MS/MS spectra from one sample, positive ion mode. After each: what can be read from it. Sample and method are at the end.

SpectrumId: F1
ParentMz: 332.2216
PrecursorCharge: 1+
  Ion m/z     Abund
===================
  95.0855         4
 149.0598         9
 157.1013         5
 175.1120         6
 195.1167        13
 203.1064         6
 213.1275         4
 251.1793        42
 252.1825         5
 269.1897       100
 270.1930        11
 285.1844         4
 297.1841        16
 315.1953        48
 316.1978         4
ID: Composition C20H30NO3+; not identified further. Estimated probability 1.00. tR 4.6 min.
Annotated peaks: 95.0855 C7H11+; 149.0598 C9H9O2+; 157.1013 C12H13+; 175.1120 C12H15O+; 203.1064 C13H15O2+; 213.1275 C15H17O+; 251.1793 C19H23+; 269.1897 C19H25O+; 285.1844 C19H25O2+; 297.1841 C20H25O2+; 315.1953 C20H27O3+

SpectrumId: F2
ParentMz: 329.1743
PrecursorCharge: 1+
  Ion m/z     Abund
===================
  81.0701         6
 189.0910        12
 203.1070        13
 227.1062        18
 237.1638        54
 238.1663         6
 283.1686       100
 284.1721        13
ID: Composition C20H25O4+; not identified further. Estimated probability 1.00. tR 4.4 min.
Annotated peaks: 81.0701 C6H9+; 189.0910 C12H13O2+; 203.1070 C13H15O2+; 227.1062 C15H15O2+; 237.1638 C18H21+; 283.1686 C19H23O2+

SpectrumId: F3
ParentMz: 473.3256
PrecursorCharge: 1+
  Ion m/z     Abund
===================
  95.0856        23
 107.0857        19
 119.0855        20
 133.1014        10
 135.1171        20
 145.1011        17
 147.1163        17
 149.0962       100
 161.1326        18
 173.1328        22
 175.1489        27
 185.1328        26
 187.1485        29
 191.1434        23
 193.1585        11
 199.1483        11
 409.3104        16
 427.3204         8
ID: Likely formula C29H44O5 ([M+H]+, ion C29H45O5+). Estimated probability 0.91. tR 5.0 min.
Annotated peaks: 95.0856 C7H11+; 107.0857 C8H11+; 119.0855 C9H11+; 133.1014 C10H13+; 135.1171 C10H15+; 145.1011 C11H13+; 147.1163 C11H15+; 149.0962 C10H13O+; 161.1326 C12H17+; 173.1328 C13H17+; 175.1489 C13H19+; 185.1328 C14H17+; 187.1485 C14H19+; 191.1434 C13H19O+; 193.1585 C13H21O+; 199.1483 C15H19+; 409.3104 C28H41O2+; 427.3204 C28H43O3+

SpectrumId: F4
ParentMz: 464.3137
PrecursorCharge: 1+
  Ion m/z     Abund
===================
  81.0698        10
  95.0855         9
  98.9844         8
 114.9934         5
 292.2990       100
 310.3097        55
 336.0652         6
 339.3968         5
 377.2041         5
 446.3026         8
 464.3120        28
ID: Lipid LPE O-18:2 (C23H46NO6P, [M+H]+); chains and positions are not fixed. Estimated probability 0.91. tR 6.5 min.
Annotated peaks: 81.0698 C6H9+; 95.0855 C7H11+; 98.9844 H4O4P+; 292.2990 C20H38N+; 310.3097 C20H40NO+; 446.3026 C23H45NO5P+; 464.3120 C23H47NO6P+ precursor

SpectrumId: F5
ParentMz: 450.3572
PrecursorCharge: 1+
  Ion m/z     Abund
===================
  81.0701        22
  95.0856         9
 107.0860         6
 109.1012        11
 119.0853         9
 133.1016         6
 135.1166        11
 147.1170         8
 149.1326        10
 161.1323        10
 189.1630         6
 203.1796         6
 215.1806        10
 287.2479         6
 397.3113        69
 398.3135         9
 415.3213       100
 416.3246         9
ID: Likely formula C27H44O4 ([M+NH4]+, ion C27H48NO4+). Estimated probability 0.95. tR 5.0 min.
Annotated peaks: 81.0701 C6H9+; 95.0856 C7H11+; 107.0860 C8H11+; 109.1012 C8H13+; 119.0853 C9H11+; 133.1016 C10H13+; 135.1166 C10H15+; 147.1170 C11H15+; 149.1326 C11H17+; 161.1323 C12H17+; 189.1630 C14H21+; 203.1796 C15H23+; 397.3113 C27H41O2+; 415.3213 C27H43O3+

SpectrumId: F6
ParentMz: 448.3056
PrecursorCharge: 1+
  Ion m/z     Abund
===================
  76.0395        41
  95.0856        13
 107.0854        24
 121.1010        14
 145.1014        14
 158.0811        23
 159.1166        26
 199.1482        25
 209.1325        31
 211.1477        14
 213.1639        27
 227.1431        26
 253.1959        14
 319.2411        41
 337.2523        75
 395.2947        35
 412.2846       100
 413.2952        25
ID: Composition C26H42NO5+; not identified further. Likely class: Steroids and steroid derivatives. Estimated probability 1.00. tR 4.0 min.
Annotated peaks: 76.0395 C2H6NO2+; 95.0856 C7H11+; 107.0854 C8H11+; 121.1010 C9H13+; 145.1014 C11H13+; 158.0811 C7H12NO3+; 159.1166 C12H15+; 199.1482 C15H19+; 209.1325 C16H17+; 211.1477 C16H19+; 213.1639 C16H21+; 227.1431 C16H19O+; 253.1959 C19H25+; 319.2411 C24H31+; 337.2523 C24H33O+; 412.2846 C26H38NO3+

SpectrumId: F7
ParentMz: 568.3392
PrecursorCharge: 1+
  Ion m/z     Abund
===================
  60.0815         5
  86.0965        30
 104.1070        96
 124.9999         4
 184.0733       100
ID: Fragments are those of a lysophosphatidylcholine. Mass fits LPC 22:6, C30H50NO7P, as [M+H]+. tR 6.0 min.
Annotated peaks: 60.0815 C3H10N+; 86.0965 C5H12N+; 104.1070 C5H14NO+; 124.9999 C2H6O4P+; 184.0733 C5H15NO4P+

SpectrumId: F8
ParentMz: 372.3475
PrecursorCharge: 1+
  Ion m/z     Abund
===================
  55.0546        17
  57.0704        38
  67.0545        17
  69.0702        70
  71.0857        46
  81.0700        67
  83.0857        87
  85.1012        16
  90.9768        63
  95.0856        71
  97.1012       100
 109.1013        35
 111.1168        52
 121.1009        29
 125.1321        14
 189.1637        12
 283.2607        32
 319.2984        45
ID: Composition C22H46NO3+; not identified further. Estimated probability 0.99. tR 6.6 min.
Annotated peaks: 55.0546 C4H7+; 57.0704 C4H9+; 67.0545 C5H7+; 69.0702 C5H9+; 71.0857 C5H11+; 81.0700 C6H9+; 83.0857 C6H11+; 85.1012 C6H13+; 95.0856 C7H11+; 97.1012 C7H13+; 109.1013 C8H13+; 111.1168 C8H15+; 121.1009 C9H13+; 125.1321 C9H17+; 189.1637 C14H21+; 319.2984 C22H39O+

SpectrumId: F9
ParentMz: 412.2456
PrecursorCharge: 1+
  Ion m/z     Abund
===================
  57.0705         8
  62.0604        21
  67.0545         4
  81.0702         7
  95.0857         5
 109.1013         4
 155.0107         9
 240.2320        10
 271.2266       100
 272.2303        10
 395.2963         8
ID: LPE 13:0, C18H38NO7P, [M+H]+; lysophosphatidylethanolamine by its class-specific fragments. The spectrum gives chain length, not branching or attachment site. tR 5.2 min.
Annotated peaks: 57.0705 C4H9+; 62.0604 C2H8NO+; 67.0545 C5H7+; 81.0702 C6H9+; 95.0857 C7H11+; 109.1013 C8H13+; 155.0107 C3H8O5P+; 240.2320 C15H30NO+; 271.2266 C16H31O3+

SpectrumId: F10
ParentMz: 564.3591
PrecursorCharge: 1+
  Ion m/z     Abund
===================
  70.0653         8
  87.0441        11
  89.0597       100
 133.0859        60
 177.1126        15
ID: Composition C24H54NO13+; not identified further. Likely class: Organooxygen compounds. Estimated probability 1.00. tR 3.0 min.
Annotated peaks: 87.0441 C4H7O2+; 89.0597 C4H9O2+; 133.0859 C6H13O3+; 177.1126 C8H17O4+

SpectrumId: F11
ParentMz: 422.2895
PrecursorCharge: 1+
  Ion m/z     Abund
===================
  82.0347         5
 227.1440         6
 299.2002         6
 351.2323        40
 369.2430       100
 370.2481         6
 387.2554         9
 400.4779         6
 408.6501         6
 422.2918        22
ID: Composition C24H40NO5+; not identified further. Likely class: Steroids and steroid derivatives. Estimated probability 1.00. tR 4.2 min.
Ranked candidates for C24H36O5 [M+NH4]+: 0.13 6,7-diketolithocholic acid, CC(CCC(=O)O)C1CCC2C3C(=O)C(=O)C4CC(O)CCC4(C)C3CCC12C; 0.11 3a-7,12-diketo-cholanic-acid, CC(CCC(=O)O)C1CCC2C3C(=O)CC4CC(O)CCC4(C)C3CC(=O)C12C; 0.76 not listed
Annotated peaks: 227.1440 C16H19O+; 351.2323 C24H31O2+; 369.2430 C24H33O3+; 422.2918 C24H40NO5+ precursor

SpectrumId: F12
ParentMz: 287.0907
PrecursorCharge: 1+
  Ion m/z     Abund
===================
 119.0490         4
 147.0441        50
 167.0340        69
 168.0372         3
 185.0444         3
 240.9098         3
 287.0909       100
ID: Neutral formula C16H14O5 ([M+H]+); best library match Sakuranetin, SMILES COc1cc(O)c2c(c1)OC(c1ccc(O)cc1)CC2=O. (Flavonoids). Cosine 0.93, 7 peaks. tR 5.0 min.
Annotated peaks: 119.0490 C8H7O+; 147.0441 C9H7O2+; 167.0340 C8H7O4+; 287.0909 C16H15O5+ precursor

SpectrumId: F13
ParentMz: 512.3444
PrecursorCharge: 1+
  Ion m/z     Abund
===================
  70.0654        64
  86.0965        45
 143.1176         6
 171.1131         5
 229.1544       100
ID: Likely formula C25H45N5O6 ([M+H]+, ion C25H46N5O6+). Estimated probability 0.98. tR 3.7 min.
Annotated peaks: 70.0654 C4H8N+; 86.0965 C5H12N+; 143.1176 C7H15N2O+; 171.1131 C8H15N2O2+; 229.1544 C11H21N2O3+

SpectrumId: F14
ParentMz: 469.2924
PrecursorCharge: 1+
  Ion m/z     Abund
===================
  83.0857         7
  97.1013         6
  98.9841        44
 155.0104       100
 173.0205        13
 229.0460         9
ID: Lipid LPG O-16:1 (C22H45O8P, [M+H]+); chains and positions are not fixed. Estimated probability 0.93. tR 6.6 min.
Annotated peaks: 83.0857 C6H11+; 97.1013 C7H13+; 98.9841 H4O4P+; 155.0104 C3H8O5P+; 173.0205 C3H10O6P+

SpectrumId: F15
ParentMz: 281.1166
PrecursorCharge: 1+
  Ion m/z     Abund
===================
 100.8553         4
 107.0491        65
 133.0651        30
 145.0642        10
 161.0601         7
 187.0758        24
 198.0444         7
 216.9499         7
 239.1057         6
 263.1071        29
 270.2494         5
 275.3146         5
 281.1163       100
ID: Composition C18H17O3+; not identified further. Estimated probability 1.00. tR 3.3 min.
Annotated peaks: 107.0491 C7H7O+; 133.0651 C9H9O+; 145.0642 C10H9O+; 161.0601 C10H9O2+; 187.0758 C12H11O2+; 239.1057 C16H15O2+; 263.1071 C18H15O2+; 281.1163 C18H17O3+ precursor

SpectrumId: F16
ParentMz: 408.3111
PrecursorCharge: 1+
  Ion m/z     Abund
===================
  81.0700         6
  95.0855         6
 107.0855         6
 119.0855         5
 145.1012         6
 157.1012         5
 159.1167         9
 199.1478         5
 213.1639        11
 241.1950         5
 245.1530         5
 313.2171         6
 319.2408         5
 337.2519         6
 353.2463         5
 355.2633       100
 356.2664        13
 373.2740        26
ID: Composition C24H42NO4+; not identified further. Likely class: Steroids and steroid derivatives. Estimated probability 1.00. tR 4.3 min.
Annotated peaks: 81.0700 C6H9+; 95.0855 C7H11+; 107.0855 C8H11+; 119.0855 C9H11+; 145.1012 C11H13+; 157.1012 C12H13+; 159.1167 C12H15+; 199.1478 C15H19+; 213.1639 C16H21+; 313.2171 C21H29O2+; 319.2408 C24H31+; 337.2519 C24H33O+; 355.2633 C24H35O2+; 373.2740 C24H37O3+

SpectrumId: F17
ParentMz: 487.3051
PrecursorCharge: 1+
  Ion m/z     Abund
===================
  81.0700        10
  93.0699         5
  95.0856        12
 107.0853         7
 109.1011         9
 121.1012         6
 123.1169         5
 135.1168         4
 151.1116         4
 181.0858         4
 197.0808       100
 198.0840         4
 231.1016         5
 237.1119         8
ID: Composition C29H43O6+; not identified further. Likely class: Prenol lipids. Estimated probability 1.00. tR 7.6 min.
Annotated peaks: 81.0700 C6H9+; 93.0699 C7H9+; 95.0856 C7H11+; 107.0853 C8H11+; 109.1011 C8H13+; 121.1012 C9H13+; 123.1169 C9H15+; 135.1168 C10H15+; 151.1116 C10H15O+; 181.0858 C10H13O3+; 197.0808 C10H13O4+; 231.1016 C14H15O3+; 237.1119 C13H17O4+

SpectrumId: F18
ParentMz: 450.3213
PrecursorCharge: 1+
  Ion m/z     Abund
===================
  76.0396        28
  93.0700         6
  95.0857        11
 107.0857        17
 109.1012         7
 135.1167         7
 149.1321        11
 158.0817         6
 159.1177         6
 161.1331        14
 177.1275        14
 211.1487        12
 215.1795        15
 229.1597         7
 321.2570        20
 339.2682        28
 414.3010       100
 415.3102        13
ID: Putatively Glycoursodeoxycholic acid (C26H43NO5, [M+H]+): CC(CCC(=O)NCC(=O)O)C1CCC2C3C(O)CC4CC(O)CCC4(C)C3CCC12C The spectrum does not separate it from glycodeoxycholic acid (CC(CCC(=O)NCC(=O)O)C1CCC2C3CCC4CC(O)CCC4(C)C3CC(O)C12C). (Lipids and lipid-like molecules / Steroids and steroid derivatives). tR 5.1 min.
Annotated peaks: 76.0396 C2H6NO2+; 93.0700 C7H9+; 95.0857 C7H11+; 107.0857 C8H11+; 109.1012 C8H13+; 135.1167 C10H15+; 149.1321 C11H17+; 158.0817 C7H12NO3+; 159.1177 C12H15+; 161.1331 C12H17+; 177.1275 C12H17O+; 211.1487 C16H19+; 215.1795 C16H23+; 229.1597 C16H21O+; 321.2570 C24H33+; 339.2682 C24H35O+; 414.3010 C26H40NO3+

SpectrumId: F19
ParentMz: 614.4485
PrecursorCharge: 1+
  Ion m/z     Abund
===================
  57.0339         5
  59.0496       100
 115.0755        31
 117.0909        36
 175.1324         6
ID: Likely formula C30H60O11 ([M+NH4]+, ion C30H64NO11+). Likely class: Organooxygen compounds. Estimated probability 0.96. tR 5.4 min.
Ranked candidates for C30H60O11 [M+NH4]+: 0.16 CC(O)COC(C)COC(C)COC(C)COC(C)COC(C)COC(C)COC(C)COC(C)COCC1CO1 (in silico); 0.06 CC(CO)OCC(C)OCC(C)OCC(C)OCC(C)OCC(C)OCC(C)OCC(C)OCC(C)OCC1CO1 (in silico); 0.78 not listed
Annotated peaks: 57.0339 C3H5O+; 59.0496 C3H7O+; 115.0755 C6H11O2+; 117.0909 C6H13O2+; 175.1324 C9H19O3+

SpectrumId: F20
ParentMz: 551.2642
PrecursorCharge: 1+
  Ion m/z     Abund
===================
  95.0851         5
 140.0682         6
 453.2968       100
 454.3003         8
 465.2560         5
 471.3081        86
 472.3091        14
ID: Likely formula C27H44O8S ([M+Na]+, ion C27H44NaO8S+). Likely class: Steroids and steroid derivatives. Estimated probability 0.91. tR 5.0 min.
Annotated peaks: 95.0851 C7H11+; 453.2968 C27H42NaO4+; 471.3081 C27H44NaO5+

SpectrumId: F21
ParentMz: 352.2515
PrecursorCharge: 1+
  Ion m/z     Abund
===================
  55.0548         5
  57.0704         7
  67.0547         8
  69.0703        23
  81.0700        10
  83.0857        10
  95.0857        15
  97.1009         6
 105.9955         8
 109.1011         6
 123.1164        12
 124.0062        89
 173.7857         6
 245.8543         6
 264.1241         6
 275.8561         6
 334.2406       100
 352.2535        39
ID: Likely formula C17H37NO4S ([M+H]+, ion C17H38NO4S+). Likely class: Organic sulfonic acids and derivatives. Estimated probability 0.96. tR 5.7 min.
Ranked candidates for C17H37NO4S [M+H]+: 0.30 Capnine, CC(C)CCCCCCCCCCCC(O)C(N)CS(=O)(=O)O; 0.08 CCCCCCCCCCCCCCC(O)C(N)CS(=O)(=O)O (in silico); 0.62 not listed
Annotated peaks: 55.0548 C4H7+; 57.0704 C4H9+; 67.0547 C5H7+; 69.0703 C5H9+; 81.0700 C6H9+; 83.0857 C6H11+; 95.0857 C7H11+; 97.1009 C7H13+; 105.9955 C2H4NO2S+; 109.1011 C8H13+; 123.1164 C9H15+; 124.0062 C2H6NO3S+; 334.2406 C17H36NO3S+; 352.2535 C17H38NO4S+ precursor

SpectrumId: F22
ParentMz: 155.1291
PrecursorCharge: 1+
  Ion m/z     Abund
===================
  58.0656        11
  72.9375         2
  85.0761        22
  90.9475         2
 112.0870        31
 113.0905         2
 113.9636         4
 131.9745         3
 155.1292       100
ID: Likely formula C7H14N4 ([M+H]+, ion C7H15N4+). Estimated probability 0.97. tR 9.0 min.
Ranked candidates: 0.39 1,3,6,8-tetrazatricyclo[4.3.1.13,8]undecane, C1CN2CN3CN1CN(C2)C3 as [M+H]+; 0.08 2-methyl-1,3,5,7-tetrazatricyclo[3.3.1.13,7]decane, CC1N2CN3CN(C2)CN1C3 as [M+H]+; 0.05 1-methyl-3,5,7-triaza-1-azoniatricyclo[3.3.1.13,7]decane, C[N+]12CN3CN(CN(C3)C1)C2 as [M]+; 0.48 not listed
Annotated peaks: 58.0656 C3H8N+; 85.0761 C4H9N2+; 112.0870 C5H10N3+; 155.1292 C7H15N4+ precursor

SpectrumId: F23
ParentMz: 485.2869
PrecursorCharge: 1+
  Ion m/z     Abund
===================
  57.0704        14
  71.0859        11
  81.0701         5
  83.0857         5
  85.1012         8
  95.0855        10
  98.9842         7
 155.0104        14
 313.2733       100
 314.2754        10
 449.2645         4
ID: Level 3: C22H45O9P | [M+H]+ | LPG 16:0 or isomer. Class: lysophosphatidylglycerol. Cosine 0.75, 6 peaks. tR 6.4 min.
Annotated peaks: 155.0104 C3H8O5P+; 313.2733 C19H37O3+; 449.2645 C22H42O7P+

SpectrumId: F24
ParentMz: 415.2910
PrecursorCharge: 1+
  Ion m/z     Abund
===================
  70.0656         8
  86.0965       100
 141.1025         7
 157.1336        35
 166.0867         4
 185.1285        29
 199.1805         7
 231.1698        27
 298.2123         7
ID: Likely formula C20H38N4O5 ([M+H]+, ion C20H39N4O5+). Likely class: Polypeptides. Estimated probability 0.99. tR 3.1 min.
Annotated peaks: 70.0656 C4H8N+; 86.0965 C5H12N+; 141.1025 C7H13N2O+; 157.1336 C8H17N2O+; 166.0867 C9H12NO2+; 185.1285 C9H17N2O2+; 199.1805 C11H23N2O+; 231.1698 C11H23N2O3+; 298.2123 C15H28N3O3+

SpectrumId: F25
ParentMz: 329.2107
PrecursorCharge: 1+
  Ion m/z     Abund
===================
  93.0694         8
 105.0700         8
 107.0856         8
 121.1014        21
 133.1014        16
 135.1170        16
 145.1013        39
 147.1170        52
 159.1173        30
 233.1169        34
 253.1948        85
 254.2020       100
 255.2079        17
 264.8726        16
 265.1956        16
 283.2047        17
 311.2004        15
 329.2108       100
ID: Composition C21H29O3+; not identified further. Likely class: Steroids and steroid derivatives. Estimated probability 1.00. tR 3.6 min.
Annotated peaks: 93.0694 C7H9+; 105.0700 C8H9+; 107.0856 C8H11+; 121.1014 C9H13+; 133.1014 C10H13+; 135.1170 C10H15+; 145.1013 C11H13+; 147.1170 C11H15+; 159.1173 C12H15+; 233.1169 C14H17O3+; 253.1948 C19H25+; 254.2020 C19H26+•; 265.1956 C20H25+; 283.2047 C20H27O+; 311.2004 C21H27O2+; 329.2108 C21H29O3+ precursor

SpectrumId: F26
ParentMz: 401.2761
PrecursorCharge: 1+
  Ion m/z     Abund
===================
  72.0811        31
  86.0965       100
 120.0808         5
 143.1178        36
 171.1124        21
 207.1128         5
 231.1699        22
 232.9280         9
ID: Likely formula C19H36N4O5 ([M+H]+, ion C19H37N4O5+). Estimated probability 0.98. tR 3.1 min.
Annotated peaks: 72.0811 C4H10N+; 86.0965 C5H12N+; 120.0808 C8H10N+; 143.1178 C7H15N2O+; 171.1124 C8H15N2O2+; 207.1128 C11H15N2O2+; 231.1699 C11H23N2O3+

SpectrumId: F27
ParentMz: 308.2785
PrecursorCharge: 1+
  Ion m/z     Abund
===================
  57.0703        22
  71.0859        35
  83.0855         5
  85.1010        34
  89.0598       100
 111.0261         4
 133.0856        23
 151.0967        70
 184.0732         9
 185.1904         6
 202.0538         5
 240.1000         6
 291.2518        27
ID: Likely formula C16H34O4 ([M+NH4]+, ion C16H38NO4+). Likely class: Organooxygen compounds. Estimated probability 0.96. tR 6.3 min.
Ranked candidates for C16H34O4 [M+NH4]+: 0.49 2-[2-(2-decoxyethoxy)ethoxy]ethanol, CCCCCCCCCCOCCOCCOCCO; 0.14 2-[2-[2-(8-methylnonoxy)ethoxy]ethoxy]ethanol, CC(C)CCCCCCCOCCOCCOCCO; 0.06 2-[2-[2-(3-methylnonoxy)ethoxy]ethoxy]ethanol, CCCCCCC(C)CCOCCOCCOCCO; 0.04 2-[2-[2-(7-methylnonoxy)ethoxy]ethoxy]ethanol, CCC(C)CCCCCCOCCOCCOCCO; 0.27 not listed
Annotated peaks: 57.0703 C4H9+; 71.0859 C5H11+; 83.0855 C6H11+; 85.1010 C6H13+; 151.0967 C6H15O4+; 291.2518 C16H35O4+

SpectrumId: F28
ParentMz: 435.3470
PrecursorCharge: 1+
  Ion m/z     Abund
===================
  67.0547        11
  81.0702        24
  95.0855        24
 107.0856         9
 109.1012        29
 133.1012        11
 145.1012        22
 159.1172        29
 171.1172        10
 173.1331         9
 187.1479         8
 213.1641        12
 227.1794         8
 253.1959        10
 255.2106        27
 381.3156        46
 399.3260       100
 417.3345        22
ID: Composition C27H47O4+; not identified further. Likely class: Steroids and steroid derivatives. Estimated probability 1.00. tR 4.5 min.
Annotated peaks: 67.0547 C5H7+; 81.0702 C6H9+; 95.0855 C7H11+; 107.0856 C8H11+; 109.1012 C8H13+; 133.1012 C10H13+; 145.1012 C11H13+; 159.1172 C12H15+; 171.1172 C13H15+; 173.1331 C13H17+; 187.1479 C14H19+; 213.1641 C16H21+; 227.1794 C17H23+; 381.3156 C27H41O+; 399.3260 C27H43O2+

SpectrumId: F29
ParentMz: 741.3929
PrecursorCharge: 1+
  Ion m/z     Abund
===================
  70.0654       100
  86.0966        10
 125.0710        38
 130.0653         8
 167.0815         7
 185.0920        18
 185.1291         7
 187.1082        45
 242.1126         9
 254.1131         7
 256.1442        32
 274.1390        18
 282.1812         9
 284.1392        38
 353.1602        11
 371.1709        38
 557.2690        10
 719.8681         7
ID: Likely formula C36H52N8O9 ([M+H]+, ion C36H53N8O9+). Likely class: Polypeptides. Estimated probability 0.98. tR 3.3 min.
Annotated peaks: 70.0654 C4H8N+; 86.0966 C5H12N+; 125.0710 C6H9N2O+; 130.0653 C9H8N+; 167.0815 C8H11N2O2+; 185.0920 C8H13N2O3+; 185.1291 C9H17N2O2+; 187.1082 C8H15N2O3+; 254.1131 C11H16N3O4+; 256.1442 C15H18N3O+; 274.1390 C11H20N3O5+; 282.1812 C14H24N3O3+; 284.1392 C16H18N3O2+; 557.2690 C22H37N8O9+

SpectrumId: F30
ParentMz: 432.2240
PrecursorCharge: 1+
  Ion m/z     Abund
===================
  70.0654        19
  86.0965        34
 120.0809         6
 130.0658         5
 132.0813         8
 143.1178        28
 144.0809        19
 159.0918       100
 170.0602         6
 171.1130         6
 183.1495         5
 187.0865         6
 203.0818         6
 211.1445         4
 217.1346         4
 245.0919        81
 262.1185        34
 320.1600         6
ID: Likely formula C21H29N5O5 ([M+H]+, ion C21H30N5O5+). Likely class: Polypeptides. Estimated probability 0.99. tR 3.0 min.
Annotated peaks: 70.0654 C4H8N+; 86.0965 C5H12N+; 120.0809 C8H10N+; 130.0658 C9H8N+; 132.0813 C9H10N+; 143.1178 C7H15N2O+; 144.0809 C10H10N+; 159.0918 C10H11N2+; 170.0602 C11H8NO+; 171.1130 C8H15N2O2+; 183.1495 C10H19N2O+; 187.0865 C11H11N2O+; 203.0818 C11H11N2O2+; 211.1445 C11H19N2O2+; 245.0919 C13H13N2O3+; 262.1185 C13H16N3O3+; 320.1600 C16H22N3O4+

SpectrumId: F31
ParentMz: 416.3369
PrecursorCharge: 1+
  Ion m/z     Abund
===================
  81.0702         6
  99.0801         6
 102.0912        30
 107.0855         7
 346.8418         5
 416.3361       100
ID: Composition C23H46NO5+; not identified further. Estimated probability 0.93. tR 4.1 min.
Ranked candidates for C23H45NO5 [M+H]+: 0.12 CCCCCCCCOC(=O)CCCCCCCCC(=O)OCC(COC)NC; 0.88 not listed
Annotated peaks: 81.0702 C6H9+; 99.0801 C6H11O+; 102.0912 C5H12NO+; 107.0855 C8H11+; 416.3361 C23H46NO5+ precursor

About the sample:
Organism: Mus musculus
Mass spectrometer: Q Exactive
Preparation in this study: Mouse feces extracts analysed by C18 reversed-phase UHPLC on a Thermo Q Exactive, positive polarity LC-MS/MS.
Medium: high-fat diet
Material: feces
Genotype: Fpr1 knockout
Project: SEED - Fpr1
MassIVE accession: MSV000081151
